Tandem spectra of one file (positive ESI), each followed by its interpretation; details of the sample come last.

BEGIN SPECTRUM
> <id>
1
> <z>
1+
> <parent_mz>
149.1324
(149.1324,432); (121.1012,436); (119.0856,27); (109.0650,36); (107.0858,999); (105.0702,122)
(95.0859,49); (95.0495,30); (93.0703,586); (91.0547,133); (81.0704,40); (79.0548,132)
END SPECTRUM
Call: The ion is C11H17+. It comes off at 574 s.
Assigned peaks: m/z 149.1324 precursor; m/z 121.1012 C9H13+ loss of C2H4; m/z 107.0858 C8H11+ loss of C3H6; m/z 105.0702 C8H9+ loss of C3H8; m/z 95.0859 C7H11+ loss of C4H6; m/z 93.0703 C7H9+ loss of C4H8; m/z 91.0547 C7H7+ loss of C4H10; m/z 81.0704 C6H9+ loss of C5H8; m/z 79.0548 C6H7+ loss of C5H10

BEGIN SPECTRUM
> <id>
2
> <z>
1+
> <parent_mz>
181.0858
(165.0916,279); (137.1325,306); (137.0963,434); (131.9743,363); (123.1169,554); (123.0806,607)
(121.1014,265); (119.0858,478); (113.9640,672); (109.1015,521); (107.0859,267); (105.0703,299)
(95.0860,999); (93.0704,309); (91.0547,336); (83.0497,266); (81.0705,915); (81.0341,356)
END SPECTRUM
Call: The ion is C10H13O3+. It comes off at 594 s.
Assigned peaks: m/z 137.0963 C9H13O+ loss of CO2; m/z 123.0806 C8H11O+ loss of C2H2O2; m/z 119.0858 C9H11+ loss of CH2O3; m/z 109.1015 C8H13+ loss of C2O3; m/z 107.0859 C8H11+ loss of C2H2O3; m/z 105.0703 C8H9+ loss of C2H4O3; m/z 95.0860 C7H11+ loss of C3H2O3; m/z 93.0704 C7H9+ loss of C3H4O3; m/z 91.0547 C7H7+ loss of C3H6O3; m/z 83.0497 C5H7O+ loss of C5H6O2; m/z 81.0705 C6H9+; m/z 81.0341 C5H5O+

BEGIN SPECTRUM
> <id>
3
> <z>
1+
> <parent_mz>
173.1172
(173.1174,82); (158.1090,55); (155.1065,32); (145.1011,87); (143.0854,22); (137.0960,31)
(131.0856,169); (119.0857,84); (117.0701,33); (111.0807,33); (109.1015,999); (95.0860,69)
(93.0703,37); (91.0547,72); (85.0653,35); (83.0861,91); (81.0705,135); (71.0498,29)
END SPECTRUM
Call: The ion is C9H17O3+. It comes off at 593 s.
Assigned peaks: m/z 173.1174 precursor; m/z 119.0857 C9H11+ loss of 3 H2O; m/z 109.1015 C8H13+ loss of CH2O2 + H2O; m/z 95.0860 C7H11+ loss of C2H6O3; m/z 91.0547 C7H7+ loss of C2H10O3; m/z 83.0861 C6H11+ loss of C3H6O3; m/z 81.0705 C6H9+ loss of C3H8O3

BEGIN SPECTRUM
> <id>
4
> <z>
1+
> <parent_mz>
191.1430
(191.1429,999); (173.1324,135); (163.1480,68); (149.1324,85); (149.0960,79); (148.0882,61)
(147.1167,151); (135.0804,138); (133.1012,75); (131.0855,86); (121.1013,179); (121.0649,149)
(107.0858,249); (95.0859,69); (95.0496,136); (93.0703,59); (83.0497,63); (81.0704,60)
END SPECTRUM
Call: The ion is C13H19O+. It comes off at 588 s.
Assigned peaks: m/z 191.1429 precursor; m/z 173.1324 C13H17+ loss of H2O; m/z 163.1480 C12H19+ loss of CO; m/z 149.1324 C11H17+ loss of C2H2O; m/z 149.0960 C10H13O+ loss of C3H6; m/z 148.0882 C10H12O+•; m/z 147.1167 C11H15+ loss of C2H4O; m/z 135.0804 C9H11O+ loss of C4H8; m/z 133.1012 C10H13+ loss of C3H6O; m/z 131.0855 C10H11+ loss of C3H8O; m/z 121.1013 C9H13+ loss of C4H6O; m/z 121.0649 C8H9O+ loss of C5H10; m/z 107.0858 C8H11+ loss of C5H8O; m/z 95.0859 C7H11+ loss of C6H8O; m/z 95.0496 C6H7O+ loss of C7H12; m/z 93.0703 C7H9+ loss of C6H10O; m/z 83.0497 C5H7O+; m/z 81.0704 C6H9+
Chance of each structure: 4-[(E)-but-2-enylidene]-3,5,5-trimethylcyclohex-2-en-1-one, CC=CC=C1C(C)=CC(=O)CC1(C)C as [M+H]+ 0.06; 4-Oxo-.beta.-isodamascol, C=C(C)C(O)C1=C(C)C(=O)CCC1(C)C as [M+H-H2O]+ 0.04; CC12C=CC(=O)CC1C(C)(C)C(O)CC2 as [M+H-H2O]+ 0.03; other 0.87

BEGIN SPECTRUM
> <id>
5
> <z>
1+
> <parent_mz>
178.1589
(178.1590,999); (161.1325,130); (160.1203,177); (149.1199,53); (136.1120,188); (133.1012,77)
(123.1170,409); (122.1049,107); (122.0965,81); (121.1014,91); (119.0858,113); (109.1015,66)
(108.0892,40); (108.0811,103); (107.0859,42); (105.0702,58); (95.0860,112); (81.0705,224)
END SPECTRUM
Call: The ion is C12H20N+. It comes off at 573 s.
Assigned peaks: m/z 178.1590 precursor; m/z 161.1325 C12H17+ loss of NH3; m/z 149.1199 C10H15N+•; m/z 136.1120 C9H14N+ loss of C3H6; m/z 133.1012 C10H13+ loss of C2H7N; m/z 123.1170 C9H15+ loss of C3H5N; m/z 122.0965 C8H12N+ loss of C4H8; m/z 121.1014 C9H13+ loss of C3H7N; m/z 119.0858 C9H11+ loss of C3H9N; m/z 109.1015 C8H13+ loss of C4H7N; m/z 108.0811 C7H10N+ loss of C5H10; m/z 107.0859 C8H11+ loss of C4H9N; m/z 105.0702 C8H9+ loss of C4H11N; m/z 95.0860 C7H11+ loss of C5H9N; m/z 81.0705 C6H9+ loss of C6H11N

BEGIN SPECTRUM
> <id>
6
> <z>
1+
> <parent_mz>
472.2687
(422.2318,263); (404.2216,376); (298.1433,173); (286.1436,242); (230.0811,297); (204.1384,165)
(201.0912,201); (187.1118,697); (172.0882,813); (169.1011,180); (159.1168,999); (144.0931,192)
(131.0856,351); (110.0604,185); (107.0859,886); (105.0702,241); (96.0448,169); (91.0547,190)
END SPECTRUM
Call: The ion is C27H38NO6+. It comes off at 572 s.
Assigned peaks: m/z 404.2216 C26H30NO3+ loss of CH8O3; m/z 298.1433 C18H20NO3+; m/z 286.1436 C17H20NO3+; m/z 230.0811 C13H12NO3+; m/z 204.1384 C13H18NO+; m/z 201.0912 C13H13O2+; m/z 187.1118 C13H15O+; m/z 172.0882 C12H12O+•; m/z 169.1011 C13H13+; m/z 159.1168 C12H15+; m/z 144.0931 C11H12+•; m/z 131.0856 C10H11+; m/z 110.0604 C6H8NO+; m/z 107.0859 C8H11+; m/z 105.0702 C8H9+; m/z 96.0448 C5H6NO+; m/z 91.0547 C7H7+

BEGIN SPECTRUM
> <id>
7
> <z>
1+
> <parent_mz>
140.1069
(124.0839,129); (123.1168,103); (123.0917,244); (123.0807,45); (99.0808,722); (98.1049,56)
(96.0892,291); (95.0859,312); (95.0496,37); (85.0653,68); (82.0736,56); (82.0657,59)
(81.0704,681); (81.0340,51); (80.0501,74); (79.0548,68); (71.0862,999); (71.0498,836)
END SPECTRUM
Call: The ion is C8H14NO+. It comes off at 583 s.
Assigned peaks: m/z 123.0807 C8H11O+ loss of NH3; m/z 99.0808 C6H11O+ loss of C2H3N; m/z 95.0859 C7H11+ loss of CH3NO; m/z 85.0653 C5H9O+ loss of C3H5N; m/z 82.0657 C5H8N+ loss of C3H6O; m/z 81.0704 C6H9+ loss of C2H5NO; m/z 81.0340 C5H5O+ loss of C3H9N; m/z 80.0501 C5H6N+ loss of C3H8O; m/z 79.0548 C6H7+ loss of C2H7NO; m/z 71.0862 C5H11+ loss of C3H3NO; m/z 71.0498 C4H7O+ loss of C4H7N

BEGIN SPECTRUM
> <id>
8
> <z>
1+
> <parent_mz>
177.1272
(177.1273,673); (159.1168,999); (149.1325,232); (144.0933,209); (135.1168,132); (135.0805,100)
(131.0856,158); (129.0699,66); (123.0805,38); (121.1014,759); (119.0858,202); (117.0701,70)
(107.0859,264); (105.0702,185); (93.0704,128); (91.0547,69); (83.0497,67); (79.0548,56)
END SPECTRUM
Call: The ion is C12H17O+. It comes off at 574 s.
Assigned peaks: m/z 177.1273 precursor; m/z 159.1168 C12H15+ loss of H2O; m/z 149.1325 C11H17+ loss of CO; m/z 144.0933 C11H12+•; m/z 135.1168 C10H15+ loss of C2H2O; m/z 135.0805 C9H11O+ loss of C3H6; m/z 131.0856 C10H11+ loss of C2H6O; m/z 129.0699 C10H9+ loss of C2H8O; m/z 121.1014 C9H13+ loss of C3H4O; m/z 119.0858 C9H11+ loss of C3H6O; m/z 117.0701 C9H9+ loss of C3H8O; m/z 107.0859 C8H11+ loss of C4H6O; m/z 105.0702 C8H9+ loss of C4H8O; m/z 93.0704 C7H9+ loss of C5H8O; m/z 91.0547 C7H7+ loss of C5H10O; m/z 83.0497 C5H7O+ loss of C7H10; m/z 79.0548 C6H7+ loss of C6H10O

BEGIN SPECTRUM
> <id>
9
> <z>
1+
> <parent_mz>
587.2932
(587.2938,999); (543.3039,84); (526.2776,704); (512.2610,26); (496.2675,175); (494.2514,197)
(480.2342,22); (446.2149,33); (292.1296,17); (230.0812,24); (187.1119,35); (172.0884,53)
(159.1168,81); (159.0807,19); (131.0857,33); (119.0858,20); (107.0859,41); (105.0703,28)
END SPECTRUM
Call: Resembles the [M+Na]+ spectrum of Geldanamycin (COc1c(O)cc2c(O)c1C=C(C)CC(OC)C(O)C(C)C=C(C)C(OC(N)=O)C(OC)C=CC=C(C)C(=O)N2, m/z 583.2626); the precursor differs by +H4. 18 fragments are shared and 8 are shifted. Formula C29H44N2O9, [M+Na]+. Likely change: four more hydrogens. The link is tentative. It comes off at 571 s.
Assigned peaks: m/z 587.2938 precursor; m/z 543.3039 C28H44N2NaO7+ loss of CO2; m/z 526.2776 C28H41NNaO7+ loss of CH3NO2; m/z 512.2610 C27H39NNaO7+ loss of C2H5NO2; m/z 496.2675 C27H39NNaO6+ loss of C2H5NO3; m/z 494.2514 C27H37NNaO6+ loss of C2H7NO3; m/z 446.2149 C22H33NNaO7+; m/z 187.1119 C13H15O+; m/z 159.1168 C12H15+; m/z 159.0807 C11H11O+; m/z 131.0857 C10H11+; m/z 119.0858 C9H11+; m/z 107.0859 C8H11+; m/z 105.0703 C8H9+

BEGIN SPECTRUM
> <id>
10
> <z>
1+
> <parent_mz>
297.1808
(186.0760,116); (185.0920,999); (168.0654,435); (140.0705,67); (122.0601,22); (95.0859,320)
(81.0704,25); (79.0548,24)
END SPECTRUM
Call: Likely formula C15H24N2O4 ([M+H]+, ion C15H25N2O4+). It comes off at 579 s.
Assigned peaks: m/z 186.0760 C8H12NO4+; m/z 185.0920 C8H13N2O3+; m/z 168.0654 C8H10NO3+; m/z 140.0705 C7H10NO2+; m/z 95.0859 C7H11+

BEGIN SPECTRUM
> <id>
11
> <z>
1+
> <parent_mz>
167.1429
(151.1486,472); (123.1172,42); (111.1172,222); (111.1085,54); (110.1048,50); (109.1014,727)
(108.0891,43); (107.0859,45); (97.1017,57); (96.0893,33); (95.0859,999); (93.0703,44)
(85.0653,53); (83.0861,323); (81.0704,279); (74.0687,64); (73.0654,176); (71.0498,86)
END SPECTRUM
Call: The ion is C11H19O+. It comes off at 575 s.
Assigned peaks: m/z 123.1172 C9H15+ loss of C2H4O; m/z 111.1172 C8H15+ loss of C3H4O; m/z 109.1014 C8H13+ loss of C3H6O; m/z 107.0859 C8H11+ loss of C3H8O; m/z 97.1017 C7H13+ loss of C4H6O; m/z 95.0859 C7H11+ loss of C4H8O; m/z 93.0703 C7H9+ loss of C4H10O; m/z 85.0653 C5H9O+ loss of C6H10; m/z 83.0861 C6H11+ loss of C5H8O; m/z 81.0704 C6H9+ loss of C5H10O; m/z 73.0654 C4H9O+ loss of C7H10; m/z 71.0498 C4H7O+ loss of C7H12

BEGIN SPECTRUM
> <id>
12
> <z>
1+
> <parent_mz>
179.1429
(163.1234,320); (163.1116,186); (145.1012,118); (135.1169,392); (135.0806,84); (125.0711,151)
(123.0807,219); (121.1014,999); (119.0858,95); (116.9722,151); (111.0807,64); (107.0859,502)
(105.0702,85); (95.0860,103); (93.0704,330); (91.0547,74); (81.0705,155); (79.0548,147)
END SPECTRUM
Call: The ion is C12H19O+. It comes off at 587 s.
Assigned peaks: m/z 163.1116 C11H15O+ loss of CH4; m/z 145.1012 C11H13+ loss of CH6O; m/z 135.1169 C10H15+ loss of C2H4O; m/z 135.0806 C9H11O+ loss of C3H8; m/z 123.0807 C8H11O+ loss of C4H8; m/z 121.1014 C9H13+ loss of C3H6O; m/z 119.0858 C9H11+ loss of C3H8O; m/z 111.0807 C7H11O+ loss of C5H8; m/z 107.0859 C8H11+ loss of C4H8O; m/z 105.0702 C8H9+ loss of C4H10O; m/z 95.0860 C7H11+ loss of C5H8O; m/z 93.0704 C7H9+ loss of C5H10O; m/z 91.0547 C7H7+ loss of C5H12O; m/z 81.0705 C6H9+ loss of C6H10O; m/z 79.0548 C6H7+

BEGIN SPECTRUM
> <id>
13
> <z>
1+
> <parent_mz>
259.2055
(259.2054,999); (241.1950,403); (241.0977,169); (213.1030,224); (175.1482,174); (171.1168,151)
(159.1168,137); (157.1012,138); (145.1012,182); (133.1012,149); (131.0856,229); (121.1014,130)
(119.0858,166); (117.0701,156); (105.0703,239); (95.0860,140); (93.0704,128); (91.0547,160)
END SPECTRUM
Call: The ion is C18H27O+. Class: Fatty Acyls. It comes off at 589 s.
Assigned peaks: m/z 259.2054 precursor; m/z 241.1950 C18H25+ loss of H2O; m/z 175.1482 C13H19+ loss of C5H8O; m/z 171.1168 C13H15+ loss of C5H12O; m/z 159.1168 C12H15+; m/z 157.1012 C12H13+; m/z 145.1012 C11H13+; m/z 133.1012 C10H13+; m/z 131.0856 C10H11+; m/z 121.1014 C9H13+; m/z 119.0858 C9H11+; m/z 117.0701 C9H9+; m/z 105.0703 C8H9+; m/z 95.0860 C7H11+; m/z 93.0704 C7H9+; m/z 91.0547 C7H7+

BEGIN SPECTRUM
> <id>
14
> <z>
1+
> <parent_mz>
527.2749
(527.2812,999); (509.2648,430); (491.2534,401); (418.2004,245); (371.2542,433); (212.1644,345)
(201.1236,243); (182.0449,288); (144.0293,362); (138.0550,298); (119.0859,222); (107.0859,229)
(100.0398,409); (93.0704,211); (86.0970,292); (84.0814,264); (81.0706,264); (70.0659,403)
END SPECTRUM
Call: No confident match or formula. It comes off at 582 s.

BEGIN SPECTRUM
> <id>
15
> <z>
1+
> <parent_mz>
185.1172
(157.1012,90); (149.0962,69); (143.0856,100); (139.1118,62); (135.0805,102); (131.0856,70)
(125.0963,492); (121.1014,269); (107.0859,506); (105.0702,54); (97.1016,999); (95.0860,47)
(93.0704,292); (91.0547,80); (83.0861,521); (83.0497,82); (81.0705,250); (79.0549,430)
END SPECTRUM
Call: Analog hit: Brassylic acid | O=C(O)CCCCCCCCCCCC(=O)O | [M+H-H2O]+ | delta -42.0470 | -C3H6. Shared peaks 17, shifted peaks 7. That gives C10H17O3+. The formula is firmer than the structure. It comes off at 594 s.
Assigned peaks: m/z 149.0962 C10H13O+ loss of 2 H2O; m/z 139.1118 C9H15O+ loss of CH2O2; m/z 131.0856 C10H11+ loss of 3 H2O; m/z 125.0963 C8H13O+ loss of C2H4O2; m/z 121.1014 C9H13+ loss of CH2O2 + H2O; m/z 107.0859 C8H11+ loss of C2H6O3; m/z 105.0702 C8H9+ loss of C2H8O3; m/z 97.1016 C7H13+ loss of C3H4O3; m/z 95.0860 C7H11+ loss of C3H6O3; m/z 93.0704 C7H9+ loss of C3H8O3; m/z 91.0547 C7H7+ loss of C3H10O3; m/z 83.0861 C6H11+; m/z 83.0497 C5H7O+; m/z 81.0705 C6H9+; m/z 79.0549 C6H7+

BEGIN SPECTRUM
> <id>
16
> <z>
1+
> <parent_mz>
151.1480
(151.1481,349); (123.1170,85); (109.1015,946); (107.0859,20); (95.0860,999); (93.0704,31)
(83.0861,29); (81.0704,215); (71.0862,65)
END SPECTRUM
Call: The ion is C11H19+. It comes off at 570 s.
Assigned peaks: m/z 151.1481 precursor; m/z 123.1170 C9H15+ loss of C2H4; m/z 109.1015 C8H13+ loss of C3H6; m/z 95.0860 C7H11+ loss of C4H8; m/z 81.0704 C6H9+ loss of C5H10; m/z 71.0862 C5H11+ loss of C6H8

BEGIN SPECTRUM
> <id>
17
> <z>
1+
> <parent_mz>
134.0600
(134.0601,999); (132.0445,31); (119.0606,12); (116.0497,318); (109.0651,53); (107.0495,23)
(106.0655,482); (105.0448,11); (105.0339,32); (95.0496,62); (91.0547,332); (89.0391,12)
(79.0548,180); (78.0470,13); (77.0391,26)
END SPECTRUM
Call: The ion is C8H8NO+. It comes off at 581 s.
Assigned peaks: m/z 134.0601 precursor; m/z 116.0497 C8H6N+ loss of H2O; m/z 107.0495 C7H7O+ loss of HCN; m/z 106.0655 C7H8N+ loss of CO; m/z 105.0339 C7H5O+ loss of CH3N; m/z 95.0496 C6H7O+ loss of C2HN; m/z 91.0547 C7H7+ loss of HNCO; m/z 79.0548 C6H7+ loss of C2HNO; m/z 77.0391 C6H5+ loss of C2H3NO
Chance of each structure: Isoindolin-1-one, OC1=NCc2ccccc21 as [M+H]+ 0.24; 2-Oxindole, O=C1Cc2ccccc2N1 as [M+H]+ 0.07; N-Methylanthranilic Acid, CNc1ccccc1C(=O)O as [M+H-H2O]+ 0.05; other 0.64

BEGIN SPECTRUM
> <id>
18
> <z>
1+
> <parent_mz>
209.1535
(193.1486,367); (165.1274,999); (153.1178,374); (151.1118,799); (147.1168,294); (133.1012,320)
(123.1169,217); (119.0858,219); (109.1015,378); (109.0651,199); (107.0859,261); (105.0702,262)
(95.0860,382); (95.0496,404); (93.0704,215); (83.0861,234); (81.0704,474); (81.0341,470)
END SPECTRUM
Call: The ion is C13H21O2+. It comes off at 591 s.
Assigned peaks: m/z 165.1274 C11H17O+ loss of C2H4O; m/z 151.1118 C10H15O+ loss of C3H6O; m/z 147.1168 C11H15+ loss of C2H6O2; m/z 133.1012 C10H13+ loss of C3H8O2; m/z 123.1169 C9H15+ loss of C4H6O2; m/z 119.0858 C9H11+ loss of C4H10O2; m/z 109.1015 C8H13+; m/z 109.0651 C7H9O+; m/z 107.0859 C8H11+; m/z 105.0702 C8H9+; m/z 95.0860 C7H11+; m/z 95.0496 C6H7O+; m/z 93.0704 C7H9+; m/z 83.0861 C6H11+; m/z 81.0704 C6H9+; m/z 81.0341 C5H5O+

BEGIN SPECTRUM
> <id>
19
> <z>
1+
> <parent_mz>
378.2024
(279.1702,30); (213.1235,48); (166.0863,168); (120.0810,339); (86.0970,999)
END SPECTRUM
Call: Likely formula C19H27N3O5 ([M+H]+, ion C19H28N3O5+). It comes off at 585 s.
Assigned peaks: m/z 213.1235 C10H17N2O3+; m/z 166.0863 C9H12NO2+; m/z 120.0810 C8H10N+; m/z 86.0970 C5H12N+

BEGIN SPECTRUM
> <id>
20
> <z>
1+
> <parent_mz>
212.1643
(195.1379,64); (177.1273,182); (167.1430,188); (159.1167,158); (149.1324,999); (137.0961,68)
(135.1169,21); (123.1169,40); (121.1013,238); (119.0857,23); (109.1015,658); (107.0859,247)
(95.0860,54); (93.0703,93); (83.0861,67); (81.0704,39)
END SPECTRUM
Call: The ion is C12H22NO2+. It comes off at 573 s.
Assigned peaks: m/z 195.1379 C12H19O2+ loss of NH3; m/z 177.1273 C12H17O+ loss of H2O + NH3; m/z 167.1430 C11H19O+ loss of CH3NO; m/z 159.1167 C12H15+ loss of 2 H2O + NH3; m/z 149.1324 C11H17+ loss of CH5NO2; m/z 137.0961 C9H13O+ loss of C3H9NO; m/z 123.1169 C9H15+ loss of C3H7NO2; m/z 121.1013 C9H13+ loss of C3H9NO2; m/z 109.1015 C8H13+; m/z 107.0859 C8H11+; m/z 95.0860 C7H11+; m/z 93.0703 C7H9+; m/z 83.0861 C6H11+

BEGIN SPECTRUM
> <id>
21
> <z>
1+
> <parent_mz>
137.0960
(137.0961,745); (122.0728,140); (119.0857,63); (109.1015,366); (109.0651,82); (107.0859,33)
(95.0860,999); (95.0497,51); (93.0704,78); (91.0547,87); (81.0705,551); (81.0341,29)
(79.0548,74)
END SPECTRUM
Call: The ion is C9H13O+. It comes off at 572 s.
Assigned peaks: m/z 137.0961 precursor; m/z 122.0728 C8H10O+•; m/z 119.0857 C9H11+ loss of H2O; m/z 109.1015 C8H13+ loss of CO; m/z 109.0651 C7H9O+ loss of C2H4; m/z 95.0860 C7H11+ loss of C2H2O; m/z 95.0497 C6H7O+ loss of C3H6; m/z 93.0704 C7H9+ loss of C2H4O; m/z 91.0547 C7H7+ loss of C2H6O; m/z 81.0705 C6H9+ loss of C3H4O; m/z 79.0548 C6H7+ loss of C3H6O

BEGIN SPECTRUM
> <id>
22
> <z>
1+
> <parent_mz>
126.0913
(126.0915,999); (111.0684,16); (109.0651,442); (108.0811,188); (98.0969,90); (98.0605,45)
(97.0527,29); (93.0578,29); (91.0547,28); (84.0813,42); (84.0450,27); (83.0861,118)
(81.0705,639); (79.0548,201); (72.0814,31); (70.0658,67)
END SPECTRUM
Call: The ion is C7H12NO+. It comes off at 571 s.
Assigned peaks: m/z 126.0915 precursor; m/z 109.0651 C7H9O+ loss of NH3; m/z 108.0811 C7H10N+ loss of H2O; m/z 98.0969 C6H12N+ loss of CO; m/z 98.0605 C5H8NO+ loss of C2H4; m/z 91.0547 C7H7+ loss of H2O + NH3; m/z 84.0813 C5H10N+ loss of C2H2O; m/z 84.0450 C4H6NO+ loss of C3H6; m/z 83.0861 C6H11+ loss of HNCO; m/z 81.0705 C6H9+ loss of CH3NO; m/z 79.0548 C6H7+ loss of CH5NO; m/z 72.0814 C4H10N+ loss of C3H2O; m/z 70.0658 C4H8N+ loss of C3H4O

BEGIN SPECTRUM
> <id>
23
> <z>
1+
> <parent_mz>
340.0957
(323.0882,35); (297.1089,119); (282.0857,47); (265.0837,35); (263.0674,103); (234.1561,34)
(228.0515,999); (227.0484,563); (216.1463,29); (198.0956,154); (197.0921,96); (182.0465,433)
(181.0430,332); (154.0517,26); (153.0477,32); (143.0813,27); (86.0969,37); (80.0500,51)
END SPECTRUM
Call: No annotation. It comes off at 573 s.

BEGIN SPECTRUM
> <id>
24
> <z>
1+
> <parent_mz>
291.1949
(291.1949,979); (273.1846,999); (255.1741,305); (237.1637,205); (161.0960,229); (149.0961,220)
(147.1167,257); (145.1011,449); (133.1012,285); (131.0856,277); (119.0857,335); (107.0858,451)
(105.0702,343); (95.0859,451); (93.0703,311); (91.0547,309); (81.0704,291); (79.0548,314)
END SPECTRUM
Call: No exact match. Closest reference: FA 18:4+1O, CCC=CCC1C(=O)C=CC1CCCCCCCC(=O)O ([M+H-H2O]+ 275.2006), shifted by +15.9949 (+O). (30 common, 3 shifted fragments) Ion formula C18H27O3+. Suggests an extra oxygen (hydroxylated or oxidized form). The link is tentative. It comes off at 578 s.
Assigned peaks: m/z 291.1949 precursor; m/z 273.1846 C18H25O2+ loss of H2O; m/z 255.1741 C18H23O+ loss of 2 H2O; m/z 161.0960 C11H13O+; m/z 149.0961 C10H13O+; m/z 147.1167 C11H15+; m/z 145.1011 C11H13+; m/z 133.1012 C10H13+; m/z 131.0856 C10H11+; m/z 119.0857 C9H11+; m/z 107.0858 C8H11+; m/z 105.0702 C8H9+; m/z 95.0859 C7H11+; m/z 93.0703 C7H9+; m/z 91.0547 C7H7+; m/z 81.0704 C6H9+; m/z 79.0548 C6H7+

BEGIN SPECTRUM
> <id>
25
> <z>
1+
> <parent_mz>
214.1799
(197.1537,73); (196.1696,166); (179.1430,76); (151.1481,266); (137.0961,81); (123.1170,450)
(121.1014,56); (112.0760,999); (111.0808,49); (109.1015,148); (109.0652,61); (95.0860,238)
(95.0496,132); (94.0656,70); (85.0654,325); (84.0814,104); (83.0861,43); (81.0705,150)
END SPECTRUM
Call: The ion is C12H24NO2+. It comes off at 571 s.
Assigned peaks: m/z 197.1537 C12H21O2+ loss of NH3; m/z 196.1696 C12H22NO+ loss of H2O; m/z 179.1430 C12H19O+ loss of H2O + NH3; m/z 151.1481 C11H19+ loss of CH5NO2; m/z 137.0961 C9H13O+ loss of C3H11NO; m/z 123.1170 C9H15+ loss of C3H9NO2; m/z 121.1014 C9H13+ loss of C3H11NO2; m/z 112.0760 C6H10NO+; m/z 111.0808 C7H11O+; m/z 109.1015 C8H13+; m/z 109.0652 C7H9O+; m/z 95.0860 C7H11+; m/z 95.0496 C6H7O+; m/z 94.0656 C6H8N+; m/z 85.0654 C5H9O+; m/z 84.0814 C5H10N+; m/z 83.0861 C6H11+; m/z 81.0705 C6H9+

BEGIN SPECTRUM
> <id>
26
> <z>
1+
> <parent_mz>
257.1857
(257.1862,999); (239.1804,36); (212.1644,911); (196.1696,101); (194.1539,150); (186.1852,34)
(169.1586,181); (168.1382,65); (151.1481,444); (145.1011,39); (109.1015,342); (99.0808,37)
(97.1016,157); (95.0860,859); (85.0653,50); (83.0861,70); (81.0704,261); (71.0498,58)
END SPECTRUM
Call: Likely formula C13H24N2O3 ([M+H]+, ion C13H25N2O3+). Class: Carboxylic acids and derivatives. It comes off at 592 s.
Assigned peaks: m/z 257.1862 precursor; m/z 212.1644 C12H22NO2+ loss of CH3NO; m/z 196.1696 C12H22NO+ loss of CH3NO2; m/z 194.1539 C12H20NO+ loss of CH5NO2; m/z 169.1586 C11H21O+ loss of C2H4N2O2; m/z 168.1382 C10H18NO+ loss of C3H7NO2; m/z 151.1481 C11H19+; m/z 145.1011 C11H13+; m/z 109.1015 C8H13+; m/z 99.0808 C6H11O+; m/z 97.1016 C7H13+; m/z 95.0860 C7H11+; m/z 85.0653 C5H9O+; m/z 83.0861 C6H11+; m/z 81.0704 C6H9+; m/z 71.0498 C4H7O+

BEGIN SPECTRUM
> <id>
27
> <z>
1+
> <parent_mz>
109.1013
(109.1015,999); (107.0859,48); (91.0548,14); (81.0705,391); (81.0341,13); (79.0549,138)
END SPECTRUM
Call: The ion is C8H13+. It comes off at 571 s.
Assigned peaks: m/z 109.1015 precursor; m/z 81.0705 C6H9+ loss of C2H4; m/z 79.0549 C6H7+ loss of C2H6

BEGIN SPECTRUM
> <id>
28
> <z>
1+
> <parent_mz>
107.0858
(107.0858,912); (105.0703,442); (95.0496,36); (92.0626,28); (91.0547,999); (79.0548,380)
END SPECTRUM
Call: The ion is C8H11+. It comes off at 576 s.
Assigned peaks: m/z 107.0858 precursor; m/z 91.0547 C7H7+ loss of CH4; m/z 79.0548 C6H7+ loss of C2H4
Chance of each structure for C8H12O [M+H-H2O]+: 2,5-dimethylcyclohexa-2,4-dien-1-ol, CC1=CC=C(C)C(O)C1 0.07; 1,5-dimethylcyclohexa-2,4-dien-1-ol, CC1=CC=CC(C)(O)C1 0.06; 1,4-dimethylcyclohexa-2,4-dien-1-ol, CC1=CCC(C)(O)C=C1 0.05; other 0.82

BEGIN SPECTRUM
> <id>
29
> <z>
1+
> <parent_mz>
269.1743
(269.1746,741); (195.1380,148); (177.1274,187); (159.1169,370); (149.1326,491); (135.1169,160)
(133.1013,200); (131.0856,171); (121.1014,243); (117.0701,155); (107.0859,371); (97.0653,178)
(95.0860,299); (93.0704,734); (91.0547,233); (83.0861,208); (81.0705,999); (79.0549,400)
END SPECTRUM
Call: The ion is C15H25O4+. It comes off at 574 s.
Assigned peaks: m/z 269.1746 precursor; m/z 195.1380 C12H19O2+ loss of C3H6O2; m/z 177.1274 C12H17O+ loss of C3H8O3; m/z 159.1169 C12H15+; m/z 149.1326 C11H17+; m/z 135.1169 C10H15+; m/z 133.1013 C10H13+; m/z 131.0856 C10H11+; m/z 121.1014 C9H13+; m/z 117.0701 C9H9+; m/z 107.0859 C8H11+; m/z 97.0653 C6H9O+; m/z 95.0860 C7H11+; m/z 93.0704 C7H9+; m/z 91.0547 C7H7+; m/z 83.0861 C6H11+; m/z 81.0705 C6H9+; m/z 79.0549 C6H7+

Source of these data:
Organism or sample type: Streptomyces clavuligerus
Instrument: Q Exactive
Sample: extract: methanol; genotype: nocE overexpression
Dataset: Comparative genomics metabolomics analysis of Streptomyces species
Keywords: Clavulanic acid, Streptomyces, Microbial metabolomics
